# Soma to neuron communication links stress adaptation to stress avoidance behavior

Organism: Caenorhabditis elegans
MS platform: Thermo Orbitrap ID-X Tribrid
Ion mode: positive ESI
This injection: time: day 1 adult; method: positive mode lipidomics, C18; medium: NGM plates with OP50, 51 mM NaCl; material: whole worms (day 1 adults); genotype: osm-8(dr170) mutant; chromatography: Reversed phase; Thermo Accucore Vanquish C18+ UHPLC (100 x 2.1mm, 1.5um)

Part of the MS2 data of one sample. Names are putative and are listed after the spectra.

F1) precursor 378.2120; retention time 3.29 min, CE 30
89.0596 / 100 (C4H9O2+)
57.0334 / 76 (C3H5O+)
99.0441 / 63 (C5H7O2+)
97.0648 / 59 (C6H9O+)
71.0853 / 57 (C5H11+)
113.0593 / 57 (C6H9O2+)
123.0800 / 52 (C8H11O+)
115.0752 / 52 (C6H11O2+)
71.0495 / 39 (C4H7O+)
59.0494 / 34 (C3H7O+)
F2) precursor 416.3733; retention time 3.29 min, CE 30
297.2789 / 100 (C19H37O2+)
416.3750 / 34 (precursor)
355.4133 / 12
227.1134 / 10
166.2138 / 10
F3) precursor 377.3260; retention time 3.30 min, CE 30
89.0596 / 100
59.0603 / 69
71.0855 / 52 (C5H11+)
57.0697 / 52 (C4H9+)
133.0865 / 50
195.1241 / 46
99.0439 / 42 (C5H7O2+)
85.1008 / 37 (C6H13+)
F4) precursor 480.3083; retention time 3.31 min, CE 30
339.2890 / 100 (C21H39O3+)
340.2924 / 4
95.0853 / 4 (C7H11+)
109.1009 / 3
83.0853 / 3
97.1009 / 3
F5) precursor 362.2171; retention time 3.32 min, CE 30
97.0646 / 100 (C6H9O+)
99.0442 / 93 (C5H7O2+)
113.0598 / 69 (C6H9O2+)
101.0594 / 58 (C5H9O2+)
71.0490 / 41 (C4H7O+)
90.8901 / 35
F6) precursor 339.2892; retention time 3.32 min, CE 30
339.2883 / 100 (precursor)
109.1009 / 32 (C8H13+)
83.0854 / 29 (C6H11+)
69.0698 / 27 (C5H9+)
95.0854 / 19 (C7H11+)
121.1019 / 17 (C9H13+)
123.1169 / 17 (C9H15+)
97.1016 / 16 (C7H13+)
304.9078 / 16
299.8897 / 14
193.1218 / 14
74.9075 / 14
151.1480 / 14 (C11H19+)
162.0963 / 13
258.9858 / 13
75.0383 / 13
F7) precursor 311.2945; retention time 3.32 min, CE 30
69.0696 / 100 (C5H9+)
109.1013 / 66 (C8H13+)
83.0862 / 57 (C6H11+)
256.7140 / 53
F8) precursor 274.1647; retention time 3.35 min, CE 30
221.1170 / 100 (C13H17O3+ (2 H2O + NH3 lost))
193.1230 / 99
239.1283 / 83 (C13H19O4+ (H2O + NH3 lost))
113.0596 / 72 (C6H9O2+)
211.1335 / 70
83.9741 / 38
F9) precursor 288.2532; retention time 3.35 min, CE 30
106.0859 / 100 (C4H12NO2+)
88.0757 / 48 (C4H10NO+)
227.2006 / 22 (C14H27O2+ (C2H7NO lost))
168.9261 / 14
F10) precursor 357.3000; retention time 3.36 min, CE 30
247.2423 / 100 (C18H31+)
339.2900 / 92
265.2534 / 91
121.1007 / 72 (C9H13+)
95.0854 / 55 (C7H11+)
149.1332 / 53
83.0855 / 51 (C6H11+)
69.0702 / 44 (C5H9+)
88.1120 / 42
97.1004 / 40 (C7H13+)
135.1165 / 36 (C10H15+)
111.1162 / 32 (C8H15+)
186.9444 / 30
F11) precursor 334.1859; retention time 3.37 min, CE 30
97.0644 / 100 (C6H9O+)
113.0595 / 59 (C6H9O2+)
101.0598 / 57 (C5H9O2+)
115.0750 / 46 (C6H11O2+)
57.0698 / 43 (C4H9+)
149.0602 / 33 (C9H9O2+)
111.0799 / 31 (C7H11O+)
109.0647 / 31 (C7H9O+)
71.0854 / 28 (C5H11+)
250.9697 / 24
85.1012 / 23 (C6H13+)
F12) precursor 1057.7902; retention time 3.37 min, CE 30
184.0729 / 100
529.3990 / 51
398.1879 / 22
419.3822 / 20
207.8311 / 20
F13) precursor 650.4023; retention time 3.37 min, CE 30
184.0732 / 100 (C5H15NO4P+)
185.0771 / 5
184.0518 / 3
F14) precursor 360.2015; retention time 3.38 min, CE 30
88.1121 / 100 (C5H14N+)
97.0645 / 76 (C6H9O+)
99.0443 / 48 (C5H7O2+)
171.1577 / 37
83.9714 / 36
F15) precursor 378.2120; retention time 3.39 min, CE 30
97.0645 / 100 (C6H9O+)
57.0334 / 99 (C3H5O+)
99.0441 / 93 (C5H7O2+)
101.0596 / 61 (C5H9O2+)
111.0807 / 60 (C7H11O+)
85.0643 / 50 (C5H9O+)
115.0751 / 48 (C6H11O2+)
113.0598 / 47 (C6H9O2+)
192.1909 / 45
F16) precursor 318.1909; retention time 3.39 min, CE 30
99.0436 / 100 (C5H7O2+)
97.0647 / 79 (C6H9O+)
115.0751 / 47 (C6H11O2+)
123.0805 / 40 (C8H11O+)
157.0858 / 37 (C8H13O3+)
101.0594 / 32 (C5H9O2+)
113.0596 / 22 (C6H9O2+)
59.0492 / 22 (C3H7O+)
F17) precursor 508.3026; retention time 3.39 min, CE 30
367.2840 / 100 (C22H39O4+)
72.0808 / 10 (C4H10N+)
88.1118 / 7 (C5H14N+)
368.2867 / 6
265.2515 / 4
184.0728 / 4
77.0676 / 4
83.0856 / 3
F18) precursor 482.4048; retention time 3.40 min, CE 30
89.0594 / 100
133.0856 / 75
283.1749 / 48 (C12H27O7+)
341.2962 / 47
340.2923 / 25
88.1118 / 24
102.1271 / 23
185.8639 / 21
177.1112 / 20
339.2901 / 20
117.0461 / 17
85.1012 / 16 (C6H13+)
71.0856 / 16 (C5H11+)
F19) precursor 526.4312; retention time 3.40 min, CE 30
89.0596 / 100
133.0855 / 87
327.1996 / 39
88.1118 / 34
102.0552 / 18
177.1124 / 17
109.1005 / 17 (C8H13+)
189.8374 / 16
367.1309 / 14
287.8895 / 14
482.4242 / 14
F20) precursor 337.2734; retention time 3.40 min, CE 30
123.0805 / 100 (C8H11O+)
109.1012 / 81 (C8H13+)
123.1163 / 78 (C9H15+)
205.0911 / 69
95.0854 / 69 (C7H11+)
135.1178 / 66
F21) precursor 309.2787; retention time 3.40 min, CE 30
109.1011 / 100 (C8H13+)
123.0806 / 75 (C8H11O+)
123.1163 / 73 (C9H15+)
250.8557 / 62
F22) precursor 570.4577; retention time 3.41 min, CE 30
89.0597 / 100 (C4H9O2+)
133.0857 / 85 (C6H13O3+)
177.1123 / 26 (C8H17O4+)
88.1120 / 22
371.2278 / 21 (C16H35O9+)
77.9505 / 17

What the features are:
F1 (378.2120): Best ion formula, uncertain: C17H32NO8+.
Ranked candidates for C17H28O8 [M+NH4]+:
  C(OCC(COCC1CO1)(COCC1CO1)COCC1CO1)C1CO1 (0.16)
  bis[3-(oxiran-2-ylmethoxy)propyl] pentanedioate, O=C(CCCC(=O)OCCCOCC1CO1)OCCCOCC1CO1 (0.06)
  other (0.78)
F2 (416.3733): Composition C24H50NO4+; not identified further.
F3 (377.3260): Likely formula C21H44O5 ([M+H]+, ion C21H45O5+). Likely class: Organooxygen compounds.
Ranked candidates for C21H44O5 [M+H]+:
  2-[2-[2-(2-tridecoxyethoxy)ethoxy]ethoxy]ethanol, CCCCCCCCCCCCCOCCOCCOCCOCCO (0.48)
  other (0.52)
F4 (480.3083): Fragments are those of a lysophosphatidylethanolamine. Mass fits LPE 18:1, C23H46NO7P, as [M+H]+.
F5 (362.2171): Composition C17H32NO7+; not identified further.
F6 (339.2892): Composition C21H39O3+; not identified further. May be an in-source fragment.
F7 (311.2945): Composition C20H39O2+; not identified further.
Ranked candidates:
  3-hydroxyeicosanoate, CCCCCCCCCCCCCCCCCC(O)CC(=O)O as [M+H-H2O]+ (0.05)
  [(Z)-octadec-14-enyl] acetate, CCCC=CCCCCCCCCCCCCCOC(C)=O as [M+H]+ (0.03)
  3-hydroxy-4,6,8,10,12-pentamethylpentadec-6-en-5-one, CCCC(C)CC(C)CC(C)C=C(C)C(=O)C(C)C(O)CC as [M+H]+ (0.03)
  other (0.89)
F8 (274.1647): Likely formula C13H20O5 ([M+NH4]+, ion C13H24NO5+).
F9 (288.2532): [M+H]+ of C16H33NO3: Lauryl diethanolamide, CCCCCCCCCCCC(=O)N(CCO)CCO, or an isomer much like it. Likely class: Fatty Acyls.
Ranked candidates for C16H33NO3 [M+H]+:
  Lauryl diethanolamide, CCCCCCCCCCCC(=O)N(CCO)CCO (0.16)
  other (0.84)
F10 (357.3000): Likely formula C21H40O4 ([M+H]+, ion C21H41O4+). Likely class: Glycerolipids.
F11 (334.1859): Composition C15H28NO7+; not identified further.
F12 (1057.7902): Unknown.
F13 (650.4023): Composition C32H61NO10P+; not identified further. Likely class: Glycerophospholipids.
F14 (360.2015): Composition C17H30NO7+; not identified further. Another ion of the same compound would help confirm this.
F15 (378.2120): Likely formula C17H28O8 ([M+NH4]+, ion C17H32NO8+).
Ranked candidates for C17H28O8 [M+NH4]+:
  C(OCC(COCC1CO1)(COCC1CO1)COCC1CO1)C1CO1 (0.29)
  CCC(=O)OCC(COC(=O)CC)(COC(=O)CC)COC(=O)CC (0.05)
  other (0.66)
F16 (318.1909): Likely formula C15H24O6 ([M+NH4]+, ion C15H28NO6+).
F17 (508.3026): Composition C24H47NO8P+; not identified further. Likely class: Glycerophospholipids.
F18 (482.4048): Composition C25H56NO7+; not identified further. Likely class: Organooxygen compounds.
F19 (526.4312): Composition C27H60NO8+; not identified further. Likely class: Organooxygen compounds.
F20 (337.2734): Composition C21H37O3+; not identified further. May be an in-source fragment.
F21 (309.2787): Composition C20H37O2+; not identified further.
F22 (570.4577): Composition C29H64NO9+; not identified further. Likely class: Organooxygen compounds.
